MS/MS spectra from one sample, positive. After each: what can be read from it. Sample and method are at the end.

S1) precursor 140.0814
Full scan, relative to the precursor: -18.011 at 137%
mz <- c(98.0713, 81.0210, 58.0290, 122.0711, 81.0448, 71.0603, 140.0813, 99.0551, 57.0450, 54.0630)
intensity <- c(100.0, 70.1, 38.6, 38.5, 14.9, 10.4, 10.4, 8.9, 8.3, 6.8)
annotation <- c("C4H8N3+ (loss of C2H2O)", "C4H3NO+•", "C2H4NO+ (loss of C4H6N2)", "C6H8N3+ (loss of H2O)", "C4H5N2+ (loss of C2H5NO)", "C3H7N2+ (loss of C3H3NO)", "precursor", "C4H7N2O+ (loss of C2H3N)", "C2H5N2+ (loss of C4H5NO)", NA)
-> Likely formula C6H9N3O ([M+H]+, ion C6H10N3O+). Confidence 0.94. RT = 17.2 min Collision energy 40.

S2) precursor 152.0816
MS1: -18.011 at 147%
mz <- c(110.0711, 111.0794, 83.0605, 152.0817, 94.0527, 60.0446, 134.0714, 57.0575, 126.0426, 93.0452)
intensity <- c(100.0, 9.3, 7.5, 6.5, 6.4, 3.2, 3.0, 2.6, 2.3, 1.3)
annotation <- c("C5H8N3+ (loss of C2H2O)", NA, "C4H7N2+ (loss of C3H3NO)", "precursor", NA, NA, NA, NA, NA, NA)
-> Composition C7H10N3O+; not identified further. Confidence 1.00. RT = 17.4 min Collision energy 40.

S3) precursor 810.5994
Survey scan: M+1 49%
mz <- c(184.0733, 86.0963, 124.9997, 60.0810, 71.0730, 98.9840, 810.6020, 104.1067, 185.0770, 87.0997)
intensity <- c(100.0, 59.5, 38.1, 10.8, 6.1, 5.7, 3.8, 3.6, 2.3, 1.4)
annotation <- c("C5H15NO4P+", "C5H12N+", "C2H6O4P+", "C3H10N+", NA, "H4O4P+", "precursor", NA, NA, NA)
-> Fragments are those of a phosphatidylcholine. Mass fits PC 38:4, C46H84NO8P, as [M+H]+. RT = 17.0 min Collision energy 40.

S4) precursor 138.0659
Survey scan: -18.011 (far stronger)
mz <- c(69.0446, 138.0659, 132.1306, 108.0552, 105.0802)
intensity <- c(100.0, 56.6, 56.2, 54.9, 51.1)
annotation <- c("C3H5N2+ (loss of C3H3NO)", "precursor", NA, "C5H6N3+ (loss of CH2O)", NA)
-> Composition C6H8N3O+; not identified further. Confidence 0.97. RT = 17.3 min Collision energy 40.
Chance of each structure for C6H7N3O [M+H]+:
1,5-dihydroimidazo[1,5-c][1,3,5]oxadiazepine, C1=COCn2cncc2N1, p=12%
none of these, p=88%

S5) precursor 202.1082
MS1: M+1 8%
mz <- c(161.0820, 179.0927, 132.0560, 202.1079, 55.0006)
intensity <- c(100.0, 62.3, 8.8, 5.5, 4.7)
annotation <- c("C8H9N4+ (loss of C2H3N)", NA, "C7H6N3+ (loss of C3H6N2)", "precursor", NA)
-> Composition C10H12N5+; not identified further. Confidence 0.99. RT = 17.3 min Collision energy 40.

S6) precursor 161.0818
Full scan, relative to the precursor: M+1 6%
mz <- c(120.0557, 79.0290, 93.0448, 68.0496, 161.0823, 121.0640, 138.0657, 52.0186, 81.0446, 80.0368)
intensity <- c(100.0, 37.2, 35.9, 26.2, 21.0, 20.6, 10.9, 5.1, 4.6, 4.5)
annotation <- c("C6H6N3+ (loss of C2H3N)", "C4H3N2+ (loss of C4H6N2)", "C5H5N2+ (loss of C3H4N2)", "C4H6N+ (loss of C4H3N3)", "precursor", "C6H7N3+•", NA, "C3H2N+", "C4H5N2+ (loss of C4H4N2)", NA)
-> Composition C8H9N4+; not identified further. Confidence 1.00. RT = 17.1 min Collision energy 40.

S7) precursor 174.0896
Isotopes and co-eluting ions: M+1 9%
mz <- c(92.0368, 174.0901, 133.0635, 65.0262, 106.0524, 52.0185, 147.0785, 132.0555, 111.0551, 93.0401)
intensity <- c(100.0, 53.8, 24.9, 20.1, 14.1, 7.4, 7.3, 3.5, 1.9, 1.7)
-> Not annotated. RT = 17.1 min Collision energy 40.

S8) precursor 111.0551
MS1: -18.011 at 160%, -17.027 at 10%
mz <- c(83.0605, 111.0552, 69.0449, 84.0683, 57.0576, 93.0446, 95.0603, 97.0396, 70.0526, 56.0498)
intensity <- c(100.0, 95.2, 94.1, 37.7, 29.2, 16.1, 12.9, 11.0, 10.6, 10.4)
annotation <- c("C4H7N2+ (loss of CO)", "precursor", "C3H5N2+ (loss of C2H2O)", NA, NA, "C5H5N2+ (loss of H2O)", NA, "C4H5N2O+ (loss of CH2)", NA, "C3H6N+ (loss of C2HNO)")
-> Composition C5H7N2O+; not identified further. Confidence 1.00. RT = 17.3 min Collision energy 40.
Chance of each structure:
1-methylpyrimidin-1-ium-5-ol, C[n+]1cncc(O)c1 as [M]+, p=8%
4-methyl-1H-pyrazin-4-ium-2-one, C[n+]1ccnc([O-])c1 as [M]+, p=5%
none of these, p=87%

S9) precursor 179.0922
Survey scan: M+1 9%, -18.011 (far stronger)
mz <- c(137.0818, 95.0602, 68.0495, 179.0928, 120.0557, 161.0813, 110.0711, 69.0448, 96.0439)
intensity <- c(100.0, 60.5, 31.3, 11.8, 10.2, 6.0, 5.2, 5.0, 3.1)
annotation <- c("C6H9N4+ (loss of C2H2O)", "C5H7N2+ (loss of C3H4N2O)", "C4H6N+", "precursor", "C6H6N3+ (loss of C2H5NO)", "C8H9N4+ (loss of H2O)", "C5H8N3+ (loss of C3H3NO)", "C3H5N2+", NA)
-> Composition C8H11N4O+; not identified further. Confidence 1.00. RT = 17.3 min Collision energy 40.

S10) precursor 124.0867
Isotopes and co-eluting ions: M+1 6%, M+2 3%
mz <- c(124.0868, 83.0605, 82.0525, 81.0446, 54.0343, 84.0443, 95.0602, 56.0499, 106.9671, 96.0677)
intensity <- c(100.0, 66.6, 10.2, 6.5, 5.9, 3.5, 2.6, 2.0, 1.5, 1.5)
annotation <- c("precursor", "C4H7N2+ (loss of C2H3N)", NA, "C4H5N2+ (loss of C2H5N)", "C3H4N+ (loss of C3H6N2)", NA, NA, NA, NA, NA)
-> Composition C6H10N3+; not identified further. Confidence 1.00. RT = 17.0 min Collision energy 40.

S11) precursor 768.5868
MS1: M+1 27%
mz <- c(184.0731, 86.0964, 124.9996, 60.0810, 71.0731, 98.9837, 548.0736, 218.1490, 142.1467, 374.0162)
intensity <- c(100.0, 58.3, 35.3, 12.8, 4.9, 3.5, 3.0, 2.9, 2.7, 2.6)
annotation <- c("C5H15NO4P+", "C5H12N+", "C2H6O4P+", "C3H10N+", NA, NA, NA, NA, NA, NA)
-> Lipid: PC O-36:4 (C44H82NO7P, [M+H]+). Only the total of carbons and double bonds is known. RT = 17.0 min Collision energy 40.

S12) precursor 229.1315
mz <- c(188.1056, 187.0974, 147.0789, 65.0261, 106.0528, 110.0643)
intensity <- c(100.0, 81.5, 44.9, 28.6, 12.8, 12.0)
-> No annotation. RT = 17.1 min Collision energy 40.

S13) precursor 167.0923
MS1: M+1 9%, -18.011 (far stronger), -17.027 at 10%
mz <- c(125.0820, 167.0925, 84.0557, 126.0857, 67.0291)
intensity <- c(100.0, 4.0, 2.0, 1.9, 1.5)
annotation <- c("C5H9N4+ (loss of C2H2O)", "precursor", NA, NA, NA)
-> Likely formula C7H10N4O ([M+H]+, ion C7H11N4O+). Confidence 0.92. RT = 17.2 min Collision energy 40.

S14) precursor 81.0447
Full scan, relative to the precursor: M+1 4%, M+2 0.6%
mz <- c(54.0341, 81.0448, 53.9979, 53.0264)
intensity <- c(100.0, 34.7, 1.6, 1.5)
annotation <- c("C3H4N+ (loss of HCN)", "precursor", NA, NA)
-> Likely formula C4H4N2 ([M+H]+, ion C4H5N2+). Confidence 0.93. RT = 17.2 min Collision energy 40.
Chance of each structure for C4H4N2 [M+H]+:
Pyrazine, c1cnccn1, p=27%
Pyrimidine, c1cncnc1, p=8%
Pyridazine, c1ccnnc1, p=7%
cyclobut-3-ene-1,2-diimine, N=c1ccc1=N, p=5%
none of these, p=53%

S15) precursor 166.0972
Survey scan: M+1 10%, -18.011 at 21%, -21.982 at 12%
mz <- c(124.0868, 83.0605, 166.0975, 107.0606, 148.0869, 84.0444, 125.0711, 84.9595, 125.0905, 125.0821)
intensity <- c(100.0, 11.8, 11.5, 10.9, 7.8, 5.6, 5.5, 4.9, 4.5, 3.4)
annotation <- c("C6H10N3+ (loss of C2H2O)", "C4H7N2+ (loss of C4H5NO)", "precursor", "C6H7N2+ (loss of C2H5NO)", "C8H10N3+ (loss of H2O)", "C4H6NO+ (loss of C4H6N2)", "C6H9N2O+ (loss of C2H3N)", NA, NA, NA)
-> Composition C8H12N3O+; not identified further. Confidence 0.99. RT = 17.0 min Collision energy 40.

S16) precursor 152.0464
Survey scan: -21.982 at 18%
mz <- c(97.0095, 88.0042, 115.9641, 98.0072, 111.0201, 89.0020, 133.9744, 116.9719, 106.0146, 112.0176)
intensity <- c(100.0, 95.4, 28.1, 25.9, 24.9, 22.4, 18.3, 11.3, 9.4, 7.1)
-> Unknown. RT = 17.0 min Collision energy 40.

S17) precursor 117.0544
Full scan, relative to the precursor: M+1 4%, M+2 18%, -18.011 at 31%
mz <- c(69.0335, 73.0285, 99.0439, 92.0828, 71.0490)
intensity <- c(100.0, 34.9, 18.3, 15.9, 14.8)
annotation <- c("C4H5O+ (loss of CH4O2)", "C3H5O2+ (loss of C2H4O)", "C5H7O2+ (loss of H2O)", NA, "C4H7O+ (loss of CH2O2)")
-> Composition C5H9O3+; not identified further. Confidence 1.00. RT = 17.2 min Collision energy 40.

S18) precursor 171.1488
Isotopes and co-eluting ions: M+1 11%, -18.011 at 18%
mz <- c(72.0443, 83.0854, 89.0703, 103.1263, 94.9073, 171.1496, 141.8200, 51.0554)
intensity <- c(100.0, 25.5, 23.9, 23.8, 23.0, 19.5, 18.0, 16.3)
annotation <- c("C3H6NO+ (loss of C6H13N)", "C6H11+ (loss of C3H8N2O)", "C3H9N2O+ (loss of C6H10)", NA, NA, "precursor", NA, NA)
-> Likely formula C9H18N2O ([M+H]+, ion C9H19N2O+). Likely class: Organic carbonic acids and derivatives. Confidence 0.94. RT = 17.1 min Collision energy 40.
Chance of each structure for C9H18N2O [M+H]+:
3-Cyclohexyl-1,1-dimethylurea, CN(C)C(=O)NC1CCCCC1, p=21%
none of these, p=79%

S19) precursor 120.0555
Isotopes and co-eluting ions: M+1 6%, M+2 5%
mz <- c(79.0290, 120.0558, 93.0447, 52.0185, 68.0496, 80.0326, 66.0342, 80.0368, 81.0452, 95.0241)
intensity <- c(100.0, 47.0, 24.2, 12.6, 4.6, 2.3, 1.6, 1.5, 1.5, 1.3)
annotation <- c("C4H3N2+ (loss of C2H3N)", "precursor", "C5H5N2+ (loss of HCN)", "C3H2N+ (loss of C3H4N2)", NA, NA, NA, NA, NA, NA)
-> Composition C6H6N3+; not identified further. Confidence 1.00. RT = 17.2 min Collision energy 40.

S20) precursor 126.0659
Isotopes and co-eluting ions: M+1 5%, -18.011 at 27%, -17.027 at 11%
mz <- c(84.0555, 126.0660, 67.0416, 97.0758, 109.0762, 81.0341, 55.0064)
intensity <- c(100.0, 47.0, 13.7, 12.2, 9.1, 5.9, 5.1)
annotation <- c("C3H6N3+ (loss of C2H2O)", "precursor", NA, NA, NA, NA, NA)
-> Likely formula C5H7N3O ([M+H]+, ion C5H8N3O+). Confidence 0.91. RT = 17.3 min Collision energy 40.

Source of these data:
Species: Canis lupus familiaris
Instrument: Thermo Q Exactive Orbitrap
Sample: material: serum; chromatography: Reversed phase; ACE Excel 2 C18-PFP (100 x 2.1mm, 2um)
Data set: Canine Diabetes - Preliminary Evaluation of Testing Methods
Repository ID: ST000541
